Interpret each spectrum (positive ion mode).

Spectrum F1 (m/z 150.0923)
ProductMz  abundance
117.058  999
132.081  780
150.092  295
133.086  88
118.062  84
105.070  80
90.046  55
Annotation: Ion C9H12NO+, likely [M+H]+ of C9H11NO; structure open. RT 6.7 min.
Candidates for C9H11NO [M+H]+, with the chance of each: Cathinone, CC(N)C(=O)c1ccccc1: 0.31; 2-amino-1-(4-methylphenyl)ethanone, Cc1ccc(C(=O)CN)cc1: 0.05; 2-(methylamino)-1-phenylethanone, CNCC(=O)c1ccccc1: 0.04; something else: 0.60
Peak assignments: 105.070 C8H9+ loss of CH3NO; 117.058 C8H7N+•; 132.081 C9H10N+ loss of H2O; 150.092 precursor

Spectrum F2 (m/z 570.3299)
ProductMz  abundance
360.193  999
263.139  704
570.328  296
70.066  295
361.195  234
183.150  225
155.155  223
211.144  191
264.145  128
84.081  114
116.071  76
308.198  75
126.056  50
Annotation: Ion C30H44N5O6+, likely [M+H]+ of C30H43N5O6; structure open. Class: Polypeptides. RT 6.8 min.
Candidates for C30H43N5O6 [M+H]+, with the chance of each: CC(C)CC(N)C(=O)N1CCCC1C(=O)N1CCCC1C(=O)N1CCCC1C(=O)NC(Cc1ccccc1)C(=O)O: 0.24; CCC(C)C(NC(=O)C1CCCN1)C(=O)N1CCCC1C(=O)N1CCCC1C(=O)NC(Cc1ccccc1)C(=O)O (in silico): 0.05; CCC(C)C(N)C(=O)N1CCCC1C(=O)N1CCCC1C(=O)N1CCCC1C(=O)NC(Cc1ccccc1)C(=O)O (in silico): 0.03; something else: 0.68
Peak assignments: 70.066 C4H8N+; 84.081 C5H10N+; 116.071 C5H10NO2+; 126.056 C6H8NO2+; 155.155 C9H19N2+; 183.150 C10H19N2O+; 211.144 C11H19N2O2+; 263.139 C14H19N2O3+; 308.198 C16H26N3O3+; 360.193 C19H26N3O4+; 570.328 precursor

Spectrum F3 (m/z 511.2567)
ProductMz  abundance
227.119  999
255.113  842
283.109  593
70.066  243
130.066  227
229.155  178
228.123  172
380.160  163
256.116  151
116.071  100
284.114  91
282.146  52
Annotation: Ion C27H35N4O6+, likely [M+H]+ of C27H34N4O6; structure open. RT 6.8 min.
Peak assignments: 70.066 C4H8N+; 116.071 C5H10NO2+; 130.066 C9H8N+; 227.119 C14H15N2O+; 229.155 C11H21N2O3+; 255.113 C15H15N2O2+; 282.146 C13H20N3O4+; 283.109 C16H15N2O3+; 380.160 C21H22N3O4+

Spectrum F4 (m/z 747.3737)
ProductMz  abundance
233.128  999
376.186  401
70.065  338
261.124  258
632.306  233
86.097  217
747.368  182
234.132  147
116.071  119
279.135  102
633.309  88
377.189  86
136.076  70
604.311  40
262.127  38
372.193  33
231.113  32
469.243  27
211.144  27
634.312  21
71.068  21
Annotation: Ion C39H51N6O9+, likely [M+H]+ of C39H50N6O9; structure open. Class: Polypeptides. RT 7.0 min.
Candidates for C39H50N6O9 [M+H]+, with the chance of each: CC(C)CC(NC(=O)C(Cc1ccccc1)NC(=O)C1CCC(=O)N1)C(=O)N1CCCC1C(=O)NC(Cc1ccc(O)cc1)C(=O)N1CCCC1C(=O)O (in silico): 0.16; something else: 0.84
Peak assignments: 70.065 C4H8N+; 86.097 C5H12N+; 116.071 C5H10NO2+; 136.076 C8H10NO+; 233.128 C13H17N2O2+; 261.124 C14H17N2O3+; 279.135 C14H19N2O4+; 747.368 precursor

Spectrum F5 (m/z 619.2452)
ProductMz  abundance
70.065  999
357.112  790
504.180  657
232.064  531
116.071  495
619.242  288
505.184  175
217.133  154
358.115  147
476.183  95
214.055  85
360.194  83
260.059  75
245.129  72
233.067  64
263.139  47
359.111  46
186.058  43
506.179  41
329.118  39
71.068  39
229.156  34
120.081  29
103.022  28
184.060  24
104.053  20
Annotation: Ion C29H39N4O9S+, likely [M+H]+ of C29H38N4O9S; structure open. Class: Carboxylic acids and derivatives. RT 7.0 min.
Peak assignments: 70.065 C4H8N+; 116.071 C5H10NO2+; 186.058 C8H12NO2S+; 217.133 C13H17N2O+; 232.064 C9H14NO4S+; 245.129 C14H17N2O2+; 260.059 C10H14NO5S+; 263.139 C14H19N2O3+; 357.112 C15H21N2O6S+; 476.183 C26H26N3O6+; 504.180 C24H30N3O7S+; 619.242 precursor

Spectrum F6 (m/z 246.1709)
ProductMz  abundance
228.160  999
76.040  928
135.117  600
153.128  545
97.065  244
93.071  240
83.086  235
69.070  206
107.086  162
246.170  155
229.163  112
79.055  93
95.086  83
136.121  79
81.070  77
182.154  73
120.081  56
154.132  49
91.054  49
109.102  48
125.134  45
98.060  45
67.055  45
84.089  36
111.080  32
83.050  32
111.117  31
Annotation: Level 2: 3-hydroxydecanoyl glycine | C12H23NO4 | [M+H]+ | CCCCCCCC(O)CC(=O)NCC(=O)O. RT 7.0 min.
Peak assignments: 67.055 C5H7+; 69.070 C5H9+; 76.040 C2H6NO2+; 79.055 C6H7+; 81.070 C6H9+; 83.050 C5H7O+; 83.086 C6H11+; 93.071 C7H9+; 95.086 C7H11+; 97.065 C6H9O+; 98.060 C5H8NO+; 107.086 C8H11+; 109.102 C8H13+; 111.080 C7H11O+; 111.117 C8H15+; 125.134 C9H17+; 135.117 C10H15+; 153.128 C10H17O+ loss of C2H7NO3; 182.154 C11H20NO+ loss of CH2O2 + H2O; 228.160 C12H22NO3+ loss of H2O; 246.170 precursor

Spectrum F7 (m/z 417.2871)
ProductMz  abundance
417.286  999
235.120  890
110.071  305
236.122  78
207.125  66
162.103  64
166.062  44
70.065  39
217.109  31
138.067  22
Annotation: The ion is C23H37N4O3+. RT 7.0 min.
Candidates for C23H38N4O4 [M+H-H2O]+, with the chance of each: CCCCCCCCCCCC(=O)NC(Cc1cnc[nH]1)C(=O)N1CCCC1C(=O)O (in silico): 0.23; something else: 0.77
Peak assignments: 70.065 C4H8N+; 110.071 C5H8N3+; 162.103 C9H12N3+; 166.062 C7H8N3O2+; 207.125 C10H15N4O+; 235.120 C11H15N4O2+; 417.286 precursor

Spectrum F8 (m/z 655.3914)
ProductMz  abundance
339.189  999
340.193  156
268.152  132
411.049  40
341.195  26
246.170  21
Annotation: The ion is C30H56N4NaO10+. Class: Carboxylic acids and derivatives. RT 7.1 min.
Peak assignments: 268.152 C12H23NNaO4+

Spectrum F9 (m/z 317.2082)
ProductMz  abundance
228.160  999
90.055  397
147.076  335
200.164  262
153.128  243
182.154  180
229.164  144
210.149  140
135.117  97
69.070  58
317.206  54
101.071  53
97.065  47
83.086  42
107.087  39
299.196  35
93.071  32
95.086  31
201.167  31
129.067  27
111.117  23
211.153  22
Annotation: The ion is C15H29N2O5+. Class: Carboxylic acids and derivatives. RT 7.1 min.
Peak assignments: 69.070 C5H9+; 83.086 C6H11+; 90.055 C3H8NO2+; 97.065 C6H9O+; 101.071 C4H9N2O+; 135.117 C10H15+; 147.076 C5H11N2O3+; 153.128 C10H17O+; 182.154 C11H20NO+; 200.164 C11H22NO2+; 210.149 C12H20NO2+; 228.160 C12H22NO3+ loss of C3H7NO2; 317.206 precursor

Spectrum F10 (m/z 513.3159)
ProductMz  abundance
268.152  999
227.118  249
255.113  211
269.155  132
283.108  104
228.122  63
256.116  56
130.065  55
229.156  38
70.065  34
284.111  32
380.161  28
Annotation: The ion is C24H46N2NaO8+. Another ion of the same compound would help confirm this. RT 7.2 min.
Peak assignments: 130.065 C9H8N+; 227.118 C14H15N2O+; 255.113 C15H15N2O2+; 268.152 C12H23NNaO4+

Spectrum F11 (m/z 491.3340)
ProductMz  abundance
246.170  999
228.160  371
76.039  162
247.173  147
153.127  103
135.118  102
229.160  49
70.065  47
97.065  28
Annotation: The ion is C24H47N2O8+. Class: Carboxylic acids and derivatives. RT 7.2 min.
Peak assignments: 70.065 C4H8N+; 76.039 C2H6NO2+; 135.118 C10H15+; 153.127 C10H17O+; 228.160 C12H22NO3+; 246.170 C12H24NO4+

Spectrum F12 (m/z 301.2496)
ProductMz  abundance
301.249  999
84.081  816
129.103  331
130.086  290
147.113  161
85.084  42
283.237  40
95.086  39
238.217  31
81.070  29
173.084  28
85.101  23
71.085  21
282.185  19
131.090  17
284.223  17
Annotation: The ion is C16H33N2O3+. Class: Carboxylic acids and derivatives. RT 7.3 min.
Peak assignments: 84.081 C5H10N+; 95.086 C7H11+; 129.103 C6H13N2O+; 130.086 C6H12NO2+; 147.113 C6H15N2O2+; 301.249 precursor

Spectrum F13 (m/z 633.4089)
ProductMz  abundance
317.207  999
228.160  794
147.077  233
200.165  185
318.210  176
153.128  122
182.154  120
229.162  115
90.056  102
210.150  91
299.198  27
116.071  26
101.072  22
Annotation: The ion is C30H57N4O10+. Class: Carboxylic acids and derivatives. RT 7.3 min.
Peak assignments: 90.056 C3H8NO2+; 147.077 C5H11N2O3+; 153.128 C10H17O+; 182.154 C11H20NO+; 200.165 C11H22NO2+; 210.150 C12H20NO2+; 228.160 C12H22NO3+; 317.207 C15H29N2O5+

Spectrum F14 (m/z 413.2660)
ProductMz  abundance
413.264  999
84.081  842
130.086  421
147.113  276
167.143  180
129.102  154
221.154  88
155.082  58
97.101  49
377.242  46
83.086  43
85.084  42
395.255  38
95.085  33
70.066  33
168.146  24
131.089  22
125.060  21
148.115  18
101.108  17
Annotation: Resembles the [M+H]+ spectrum of FA 12:1 amide of lysine (m/z 327.2642); the precursor differs by +C3H2O3. Ion C21H37N2O6+, neutral C21H36N2O6. The link is tentative. RT 7.3 min.
Peak assignments: 83.086 C6H11+; 84.081 C5H10N+; 95.085 C7H11+; 97.101 C7H13+; 101.108 C5H13N2+; 129.102 C6H13N2O+; 130.086 C6H12NO2+; 147.113 C6H15N2O2+; 395.255 C21H35N2O5+ loss of H2O; 413.264 precursor

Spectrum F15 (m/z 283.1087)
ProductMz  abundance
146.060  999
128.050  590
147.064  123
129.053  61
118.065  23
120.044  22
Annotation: Ion C16H15N2O3+, likely [M+H]+ of C16H14N2O3; structure open. RT 7.5 min.
Peak assignments: 128.050 C9H6N+; 146.060 C9H8NO+

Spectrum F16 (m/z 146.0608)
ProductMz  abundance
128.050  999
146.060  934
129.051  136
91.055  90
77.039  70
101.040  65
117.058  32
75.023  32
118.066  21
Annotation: The ion is C9H8NO+. Class: Isoquinolines and derivatives. RT 7.5 min.
Peak assignments: 77.039 C6H5+ loss of C3H3NO; 91.055 C7H7+ loss of C2HNO; 101.040 C8H5+ loss of CH3NO; 128.050 C9H6N+ loss of H2O; 146.060 precursor

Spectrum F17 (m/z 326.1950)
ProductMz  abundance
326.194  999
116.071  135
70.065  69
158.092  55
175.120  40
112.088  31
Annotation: Ion C15H29NNaO5+, likely [M+Na]+ of C15H29NO5; structure open. Class: Carboxylic acids and derivatives. Another ion of the same compound would help confirm this. RT 7.5 min.
Peak assignments: 70.065 C4H8N+; 116.071 C5H10NO2+; 326.194 precursor

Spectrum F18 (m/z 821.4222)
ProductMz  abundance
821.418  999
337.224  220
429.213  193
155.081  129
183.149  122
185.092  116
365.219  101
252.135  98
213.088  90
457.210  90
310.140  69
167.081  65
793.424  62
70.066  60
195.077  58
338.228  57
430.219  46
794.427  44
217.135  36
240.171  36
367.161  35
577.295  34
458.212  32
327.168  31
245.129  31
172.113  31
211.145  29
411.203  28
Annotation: Ion C41H57N8O10+, likely [M+H]+ of C41H56N8O10; structure open. Class: Carboxylic acids and derivatives. RT 7.5 min.
Peak assignments: 70.066 C4H8N+; 167.081 C8H11N2O2+; 172.113 C12H14N+; 183.149 C10H19N2O+; 185.092 C8H13N2O3+; 195.077 C9H11N2O3+; 211.145 C11H19N2O2+; 213.088 C9H13N2O4+; 217.135 C13H17N2O+; 240.171 C12H22N3O2+; 245.129 C14H17N2O2+; 252.135 C12H18N3O3+; 310.140 C14H20N3O5+; 327.168 C15H19N8O+; 367.161 C15H27O10+; 793.424 C40H57N8O9+ loss of CO; 821.418 precursor

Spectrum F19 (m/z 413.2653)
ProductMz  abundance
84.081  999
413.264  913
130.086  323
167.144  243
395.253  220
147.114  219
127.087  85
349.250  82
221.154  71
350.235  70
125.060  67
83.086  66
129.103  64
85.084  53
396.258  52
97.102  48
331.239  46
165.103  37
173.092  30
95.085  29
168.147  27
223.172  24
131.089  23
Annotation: Ion C21H37N2O6+, likely [M+H]+ of C21H36N2O6; structure open. Class: Carboxylic acids and derivatives. RT 7.7 min.
Peak assignments: 83.086 C6H11+; 84.081 C5H10N+; 97.102 C7H13+; 125.060 C7H9O2+; 127.087 C6H11N2O+; 129.103 C6H13N2O+; 130.086 C6H12NO2+; 147.114 C6H15N2O2+; 167.144 C11H19O+; 221.154 C14H21O2+; 331.239 C20H31N2O2+ loss of CH6O4; 349.250 C20H33N2O3+ loss of CH2O2 + H2O; 413.264 precursor

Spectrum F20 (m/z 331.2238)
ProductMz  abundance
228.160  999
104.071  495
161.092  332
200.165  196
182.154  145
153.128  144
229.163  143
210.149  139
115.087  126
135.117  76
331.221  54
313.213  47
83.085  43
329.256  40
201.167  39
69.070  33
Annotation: Ion formula probably C16H31N2O5+. RT 7.7 min.
Candidates for C16H30N2O5 [M+H]+, with the chance of each: CCCCCCCC(O)CC(=O)NCC(=O)NC(CC)C(=O)O (in silico): 0.12; something else: 0.88
Peak assignments: 83.085 C6H11+; 104.071 C4H10NO2+; 115.087 C5H11N2O+; 135.117 C10H15+; 153.128 C10H17O+; 161.092 C6H13N2O3+; 182.154 C11H20NO+; 200.165 C11H22NO2+; 210.149 C12H20NO2+; 228.160 C12H22NO3+; 313.213 C16H29N2O4+ loss of H2O; 331.221 precursor

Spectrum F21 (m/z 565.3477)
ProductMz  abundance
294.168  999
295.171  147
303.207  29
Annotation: The ion is C28H50N2NaO8+. Another ion of the same compound would help confirm this. RT 7.7 min.
Peak assignments: 294.168 C14H25NNaO4+

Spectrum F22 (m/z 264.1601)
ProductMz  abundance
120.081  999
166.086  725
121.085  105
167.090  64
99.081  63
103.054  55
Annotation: Neutral formula C15H21NO3 ([M+H]+); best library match Phe-C6:0, SMILES CCCCCC(=O)NC(Cc1ccccc1)C(=O)O. RT 7.9 min.
Peak assignments: 99.081 C6H11O+ from *C(=O)CCCCC; 103.054 C8H7+; 120.081 C8H10N+ phenylalanine immonium; 166.086 C9H12NO2+ from *NC(Cc1ccccc1)C(=O)O

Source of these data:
Source: Burkholderia
Instrument: impact
Preparation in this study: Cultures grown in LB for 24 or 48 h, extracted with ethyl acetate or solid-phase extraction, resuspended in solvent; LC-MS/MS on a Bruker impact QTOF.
Strain: Burkholderia multivorans CF-1
Extract: solid-phase extraction
Time: 24 h
Medium: LB
Title: Burkholderia trimethoprim LB
Tags: Burkholderia, Trimethoprim
